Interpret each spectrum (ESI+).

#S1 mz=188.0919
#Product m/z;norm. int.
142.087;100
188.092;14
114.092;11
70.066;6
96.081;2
Ion C8H14NO4+, likely [M+H]+ of C8H13NO4; structure open. RT 5.1 min.
Peak assignments: 70.066 C4H8N+; 114.092 C6H12NO+ loss of C2H2O3; 142.087 C7H12NO2+ loss of CH2O2; 188.092 precursor

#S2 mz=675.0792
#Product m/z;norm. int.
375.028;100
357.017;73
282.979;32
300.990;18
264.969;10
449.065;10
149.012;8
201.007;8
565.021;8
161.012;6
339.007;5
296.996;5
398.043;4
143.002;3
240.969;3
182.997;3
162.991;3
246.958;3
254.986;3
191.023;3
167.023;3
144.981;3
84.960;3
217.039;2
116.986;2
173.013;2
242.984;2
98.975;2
Unknown. RT 5.2 min.

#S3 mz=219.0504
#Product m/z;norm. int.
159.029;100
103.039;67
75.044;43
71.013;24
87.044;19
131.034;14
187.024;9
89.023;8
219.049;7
Ion C8H11O7+, likely [M+H]+ of C8H10O7; structure open. RT 5.2 min.
Peak assignments: 71.013 C3H3O2+; 75.044 C3H7O2+; 87.044 C4H7O2+; 89.023 C3H5O3+; 103.039 C4H7O3+; 131.034 C5H7O4+ loss of C3H4O3; 159.029 C6H7O5+ loss of C2H4O2; 187.024 C7H7O6+ loss of CH4O; 219.049 precursor

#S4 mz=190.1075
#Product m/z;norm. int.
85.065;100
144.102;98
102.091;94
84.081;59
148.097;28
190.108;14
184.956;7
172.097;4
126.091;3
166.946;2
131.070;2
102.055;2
Composition C8H16NO4+; not identified further. RT 5.3 min.
Peak assignments: 84.081 C5H10N+; 85.065 C5H9O+; 102.091 C5H12NO+ loss of C3H4O3; 144.102 C7H14NO2+ loss of CH2O2; 148.097 C6H14NO3+ loss of C2H2O; 190.108 precursor

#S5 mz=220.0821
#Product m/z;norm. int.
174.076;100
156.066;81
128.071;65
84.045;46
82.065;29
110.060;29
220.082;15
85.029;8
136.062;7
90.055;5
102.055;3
Ion C8H14NO6+, likely [M+H]+ of C8H13NO6; structure open. RT 6.0 min.
Possible structures for C8H13NO6 [M+H]+ (probability): 0.34 2-(1-carboxyethylamino)pentanedioic acid, CC(NC(CCC(=O)O)C(=O)O)C(=O)O; 0.66 none of these
Peak assignments: 82.065 C5H8N+; 84.045 C4H6NO+; 85.029 C4H5O2+; 90.055 C3H8NO2+; 110.060 C6H8NO+; 128.071 C6H10NO2+ loss of C2H4O4; 156.066 C7H10NO3+ loss of CH2O2 + H2O; 174.076 C7H12NO4+ loss of CH2O2; 220.082 precursor

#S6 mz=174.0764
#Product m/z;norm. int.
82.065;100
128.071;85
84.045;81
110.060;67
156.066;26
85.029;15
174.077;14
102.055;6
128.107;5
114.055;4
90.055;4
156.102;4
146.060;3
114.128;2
Composition C7H12NO4+; not identified further. Likely class: Carboxylic acids and derivatives. RT 6.0 min.
Peak assignments: 82.065 C5H8N+ loss of C2H4O4; 84.045 C4H6NO+ loss of C3H6O3; 85.029 C4H5O2+ loss of C3H7NO2; 90.055 C3H8NO2+ loss of C4H4O2; 102.055 C4H8NO2+ loss of C3H4O2; 110.060 C6H8NO+ loss of CH2O2 + H2O; 114.055 C5H8NO2+ loss of C2H4O2; 128.071 C6H10NO2+ loss of CH2O2; 156.066 C7H10NO3+ loss of H2O; 174.077 precursor

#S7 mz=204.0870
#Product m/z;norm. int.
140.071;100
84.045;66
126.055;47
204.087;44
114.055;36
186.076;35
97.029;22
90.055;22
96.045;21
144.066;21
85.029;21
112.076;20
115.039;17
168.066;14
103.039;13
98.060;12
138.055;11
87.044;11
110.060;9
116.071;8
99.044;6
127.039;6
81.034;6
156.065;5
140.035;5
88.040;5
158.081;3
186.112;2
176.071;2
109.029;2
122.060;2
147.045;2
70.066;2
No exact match. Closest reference: Glucosamine, NC1C(O)OC(CO)C(O)C1O ([M+H-H2O]+ 162.0761), shifted by +42.0106 (+C2H2O). Ion formula C8H14NO5+. The formula is firmer than the structure. RT 6.1 min.
Peak assignments: 70.066 C4H8N+; 81.034 C5H5O+; 84.045 C4H6NO+; 85.029 C4H5O2+; 88.040 C3H6NO2+; 90.055 C3H8NO2+; 96.045 C5H6NO+; 97.029 C5H5O2+; 98.060 C5H8NO+; 99.044 C5H7O2+; 103.039 C4H7O3+; 109.029 C6H5O2+ loss of C2H9NO3; 110.060 C6H8NO+ loss of C2H6O4; 112.076 C6H10NO+ loss of C2H4O4; 114.055 C5H8NO2+ loss of C3H6O3; 115.039 C5H7O3+ loss of C3H7NO2; 116.071 C5H10NO2+ loss of C3H4O3; 122.060 C7H8NO+ loss of CH6O4; 126.055 C6H8NO2+ loss of C2H6O3; 127.039 C6H7O3+ loss of C2H7NO2; 138.055 C7H8NO2+ loss of CH6O3; 140.071 C7H10NO2+ loss of CH2O2 + H2O; 144.066 C6H10NO3+ loss of C2H4O2; 156.065 C7H10NO3+ loss of CH4O2; 158.081 C7H12NO3+ loss of CH2O2; 168.066 C8H10NO3+ loss of 2 H2O; 186.076 C8H12NO4+ loss of H2O; 204.087 precursor

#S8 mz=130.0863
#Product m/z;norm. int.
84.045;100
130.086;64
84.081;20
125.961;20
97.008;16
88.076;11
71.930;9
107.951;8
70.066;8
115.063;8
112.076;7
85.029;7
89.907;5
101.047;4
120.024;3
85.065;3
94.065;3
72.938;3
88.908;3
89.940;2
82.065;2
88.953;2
Composition C6H12NO2+; not identified further. RT 6.3 min.
Peak assignments: 70.066 C4H8N+ loss of C2H4O2; 84.045 C4H6NO+ loss of C2H6O; 84.081 C5H10N+ loss of CH2O2; 85.029 C4H5O2+ loss of C2H7N; 88.076 C4H10NO+ loss of C2H2O; 112.076 C6H10NO+ loss of H2O; 130.086 precursor

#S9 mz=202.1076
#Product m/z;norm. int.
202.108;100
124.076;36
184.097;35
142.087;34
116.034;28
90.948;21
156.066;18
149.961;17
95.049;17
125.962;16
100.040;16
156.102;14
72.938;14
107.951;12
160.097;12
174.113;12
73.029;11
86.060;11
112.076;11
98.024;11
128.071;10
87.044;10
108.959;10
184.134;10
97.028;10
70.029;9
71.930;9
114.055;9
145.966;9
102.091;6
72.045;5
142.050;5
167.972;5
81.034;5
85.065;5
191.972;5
Composition C9H16NO4+; not identified further. RT 6.7 min.
Peak assignments: 70.029 C3H4NO+; 72.045 C3H6NO+; 73.029 C3H5O2+; 81.034 C5H5O+; 85.065 C5H9O+; 86.060 C4H8NO+; 87.044 C4H7O2+; 95.049 C6H7O+; 97.028 C5H5O2+; 98.024 C4H4NO2+; 100.040 C4H6NO2+; 102.091 C5H12NO+; 112.076 C6H10NO+ loss of C3H6O3; 114.055 C5H8NO2+ loss of C4H8O2; 116.034 C4H6NO3+ loss of C5H10O; 124.076 C7H10NO+ loss of C2H6O3; 128.071 C6H10NO2+ loss of C3H6O2; 142.050 C6H8NO3+ loss of C3H8O; 142.087 C7H12NO2+ loss of C2H4O2; 156.066 C7H10NO3+ loss of C2H6O; 156.102 C8H14NO2+ loss of CH2O2; 160.097 C7H14NO3+ loss of C2H2O; 174.113 C8H16NO3+ loss of CO; 184.097 C9H14NO3+ loss of H2O; 202.108 precursor

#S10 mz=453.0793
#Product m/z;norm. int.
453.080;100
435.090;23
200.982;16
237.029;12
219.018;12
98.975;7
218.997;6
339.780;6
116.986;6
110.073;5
Unassigned. RT 6.9 min.

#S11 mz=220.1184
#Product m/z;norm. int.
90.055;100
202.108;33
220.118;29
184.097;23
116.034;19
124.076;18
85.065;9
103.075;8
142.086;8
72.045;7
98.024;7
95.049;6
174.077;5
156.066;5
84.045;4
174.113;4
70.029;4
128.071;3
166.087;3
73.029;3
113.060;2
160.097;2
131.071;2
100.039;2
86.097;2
[M+H]+ of pantothenic acid (C9H17NO5); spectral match. CC(C)(CO)C(O)C(=O)NCCC(=O)O. RT 7.1 min.
Peak assignments: 70.029 C3H4NO+; 72.045 C3H6NO+; 73.029 C3H5O2+; 85.065 C5H9O+; 86.097 C5H12N+; 90.055 C3H8NO2+; 95.049 C6H7O+; 98.024 C4H4NO2+; 100.039 C4H6NO2+; 103.075 C5H11O2+; 113.060 C6H9O2+; 116.034 C4H6NO3+; 124.076 C7H10NO+ loss of C2H8O4; 131.071 C6H11O3+ loss of C3H7NO2; 142.086 C7H12NO2+ loss of C2H6O3; 160.097 C7H14NO3+ loss of C2H4O2; 166.087 C9H12NO2+ loss of 3 H2O; 174.113 C8H16NO3+ loss of CH2O2; 184.097 C9H14NO3+ loss of 2 H2O; 202.108 C9H16NO4+ loss of H2O; 220.118 precursor

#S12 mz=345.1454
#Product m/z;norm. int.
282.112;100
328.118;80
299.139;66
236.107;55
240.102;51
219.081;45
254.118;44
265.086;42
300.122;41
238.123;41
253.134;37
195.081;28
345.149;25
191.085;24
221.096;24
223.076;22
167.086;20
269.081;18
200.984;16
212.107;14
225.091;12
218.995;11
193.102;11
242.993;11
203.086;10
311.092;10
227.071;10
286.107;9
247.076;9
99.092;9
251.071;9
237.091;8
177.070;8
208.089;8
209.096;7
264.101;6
Ion C18H21N2O5+, likely [M+H]+ of C18H20N2O5; structure open. RT 7.2 min.
Possible structures for C18H20N2O5 [M+H]+ (probability): 0.09 NC(Cc1cccc(-c2cc(CC(N)C(=O)O)ccc2O)c1)C(=O)O (in silico); 0.04 NC(Cc1ccccc1-c1cc(O)ccc1CC(N)C(=O)O)C(=O)O; 0.03 NC(Cc1ccc(-c2cc(CC(N)C(=O)O)ccc2O)cc1)C(=O)O (in silico); 0.84 none of these
Peak assignments: 99.092 C5H11N2+; 167.086 C13H11+; 177.070 C14H9+; 191.085 C15H11+; 193.102 C15H13+; 195.081 C14H11O+; 203.086 C16H11+; 209.096 C15H13O+; 212.107 C14H14NO+; 219.081 C16H11O+; 221.096 C16H13O+; 223.076 C15H11O2+; 225.091 C15H13O2+; 227.071 C14H11O3+; 236.107 C16H14NO+; 237.091 C16H13O2+; 238.123 C16H16NO+; 240.102 C15H14NO2+; 247.076 C17H11O2+ loss of CH10N2O3; 251.071 C16H11O3+ loss of C2H10N2O2; 253.134 C16H17N2O+ loss of C2H4O4; 254.118 C16H16NO2+ loss of C2H5NO3; 264.101 C17H14NO2+ loss of CH7NO3; 265.086 C17H13O3+ loss of CH8N2O2; 269.081 C16H13O4+ loss of C2H8N2O; 282.112 C17H16NO3+ loss of CH5NO2; 286.107 C16H16NO4+ loss of C2H5NO; 299.139 C17H19N2O3+ loss of CH2O2; 300.122 C17H18NO4+ loss of CH3NO; 328.118 C18H18NO5+ loss of NH3; 345.149 precursor

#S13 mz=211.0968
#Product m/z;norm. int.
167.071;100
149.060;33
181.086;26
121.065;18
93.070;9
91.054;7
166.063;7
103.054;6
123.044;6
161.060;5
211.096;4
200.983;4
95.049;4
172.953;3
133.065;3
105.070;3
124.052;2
Composition C11H15O4+; not identified further. RT 7.2 min.
Peak assignments: 91.054 C7H7+; 93.070 C7H9+; 103.054 C8H7+; 121.065 C8H9O+ loss of C3H6O3; 123.044 C7H7O2+ loss of C4H8O2; 149.060 C9H9O2+ loss of C2H6O2; 161.060 C10H9O2+ loss of CH6O2; 167.071 C9H11O3+ loss of C2H4O; 181.086 C10H13O3+ loss of CH2O; 211.096 precursor

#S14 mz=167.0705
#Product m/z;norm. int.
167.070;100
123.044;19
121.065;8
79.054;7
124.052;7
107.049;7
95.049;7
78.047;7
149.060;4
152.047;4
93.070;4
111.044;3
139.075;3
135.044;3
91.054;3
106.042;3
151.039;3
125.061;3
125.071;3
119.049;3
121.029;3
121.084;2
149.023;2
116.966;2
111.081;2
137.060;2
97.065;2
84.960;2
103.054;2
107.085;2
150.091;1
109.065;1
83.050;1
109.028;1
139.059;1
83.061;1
Composition C9H11O3+; not identified further. RT 7.2 min.
Peak assignments: 78.047 C6H6+•; 79.054 C6H7+ loss of C3H4O3; 83.050 C5H7O+ loss of C4H4O2; 91.054 C7H7+ loss of C2H4O3; 93.070 C7H9+ loss of C2H2O3; 95.049 C6H7O+ loss of C3H4O2; 97.065 C6H9O+ loss of C3H2O2; 103.054 C8H7+ loss of CH2O2 + H2O; 106.042 C7H6O+•; 107.049 C7H7O+ loss of C2H4O2; 109.028 C6H5O2+ loss of C3H6O; 109.065 C7H9O+ loss of C2H2O2; 111.044 C6H7O2+ loss of C3H4O; 111.081 C7H11O+ loss of C2O2; 119.049 C8H7O+ loss of CH4O2; 121.029 C7H5O2+ loss of C2H6O; 121.065 C8H9O+ loss of CH2O2; 123.044 C7H7O2+ loss of C2H4O; 124.052 C7H8O2+•; 125.061 C7H9O2+ loss of C2H2O; 135.044 C8H7O2+ loss of CH4O; 137.060 C8H9O2+ loss of CH2O; 139.075 C8H11O2+ loss of CO; 149.060 C9H9O2+ loss of H2O; 151.039 C8H7O3+ loss of CH4; 152.047 C8H8O3+•; 167.070 precursor

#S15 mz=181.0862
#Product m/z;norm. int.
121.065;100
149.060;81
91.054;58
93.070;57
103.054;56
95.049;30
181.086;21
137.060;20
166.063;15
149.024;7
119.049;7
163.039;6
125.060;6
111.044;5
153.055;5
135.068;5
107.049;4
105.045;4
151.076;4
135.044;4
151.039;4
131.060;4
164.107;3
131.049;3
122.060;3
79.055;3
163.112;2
Composition C10H13O3+; not identified further. RT 7.3 min.
Possible structures for C10H14O4 [M+H-H2O]+ (probability): 0.18 1-(4-hydroxy-3,5-dimethoxyphenyl)ethanol, COc1cc(C(C)O)cc(OC)c1O; 0.04 4-(2-hydroxyethyl)-2,6-dimethoxyphenol, COc1cc(CCO)cc(OC)c1O; 0.78 none of these
Peak assignments: 91.054 C7H7+ loss of C3H6O3; 93.070 C7H9+ loss of C3H4O3; 95.049 C6H7O+ loss of C4H6O2; 103.054 C8H7+ loss of C2H6O3; 107.049 C7H7O+ loss of C3H6O2; 111.044 C6H7O2+ loss of C4H6O; 119.049 C8H7O+ loss of C2H6O2; 121.065 C8H9O+ loss of C2H4O2; 125.060 C7H9O2+ loss of C3H4O; 137.060 C8H9O2+ loss of C2H4O; 149.060 C9H9O2+ loss of CH4O; 153.055 C8H9O3+ loss of C2H4; 166.063 C9H10O3+•; 181.086 precursor

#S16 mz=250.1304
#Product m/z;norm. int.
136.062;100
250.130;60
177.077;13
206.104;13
Ion C11H16N5O2+, likely [M+H]+ of C11H15N5O2; structure open. RT 7.5 min.
Peak assignments: 136.062 C5H6N5+; 177.077 C8H9N4O+ loss of C3H7NO; 206.104 C9H12N5O+ loss of C2H4O; 250.130 precursor

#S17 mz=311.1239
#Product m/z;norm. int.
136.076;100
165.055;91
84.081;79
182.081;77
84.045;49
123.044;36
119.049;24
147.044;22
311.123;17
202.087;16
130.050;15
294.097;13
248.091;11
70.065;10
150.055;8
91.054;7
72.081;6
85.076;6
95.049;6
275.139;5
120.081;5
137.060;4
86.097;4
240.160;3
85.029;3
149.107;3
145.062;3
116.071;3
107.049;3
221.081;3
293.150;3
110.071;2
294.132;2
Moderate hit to Glutamyltyrosine, NC(CCC(O)=NC(Cc1ccc(O)cc1)C(=O)O)C(=O)O; C14H18N2O6 as [M+H]+. The formula is firmer than the structure. RT 7.5 min.
Peak assignments: 84.045 C4H6NO+; 91.054 C7H7+; 95.049 C6H7O+; 119.049 C8H7O+; 123.044 C7H7O2+; 130.050 C5H8NO3+; 136.076 C8H10NO+; 147.044 C9H7O2+; 165.055 C9H9O3+; 182.081 C9H12NO3+; 202.087 C12H12NO2+; 248.091 C13H14NO4+ loss of CH5NO2; 294.097 C14H16NO6+ loss of NH3; 311.123 precursor

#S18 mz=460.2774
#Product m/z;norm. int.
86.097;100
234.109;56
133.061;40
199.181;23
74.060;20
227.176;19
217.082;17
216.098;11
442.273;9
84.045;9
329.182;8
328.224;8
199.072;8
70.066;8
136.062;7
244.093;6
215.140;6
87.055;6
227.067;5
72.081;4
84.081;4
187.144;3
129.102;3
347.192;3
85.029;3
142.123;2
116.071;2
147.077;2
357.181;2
Ion C20H38N5O7+, likely [M+H]+ of C20H37N5O7; structure open. RT 7.5 min.
Peak assignments: 70.066 C4H8N+; 72.081 C4H10N+; 74.060 C3H8NO+; 84.045 C4H6NO+; 86.097 C5H12N+; 87.055 C3H7N2O+; 133.061 C4H9N2O3+; 136.062 C5H6N5+; 199.072 C8H11N2O4+; 199.181 C11H23N2O+; 215.140 C10H19N2O3+; 216.098 C8H14N3O4+; 217.082 C8H13N2O5+; 227.067 C9H11N2O5+; 227.176 C12H23N2O2+; 234.109 C8H16N3O5+; 244.093 C9H14N3O5+; 328.224 C16H30N3O4+; 329.182 C14H25N4O5+

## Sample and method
Species named by the depositors: Solanum lycopersicum
Acquired on: Q Exactive
Study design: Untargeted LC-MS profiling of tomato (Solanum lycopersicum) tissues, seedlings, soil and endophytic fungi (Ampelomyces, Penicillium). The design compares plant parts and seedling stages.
Sample metadata: material: soil; method: Scherzo column, positive ESI, Q Exactive; extract: methanol-water (1:1)
Title: Tomato Endophyte Positive Mode
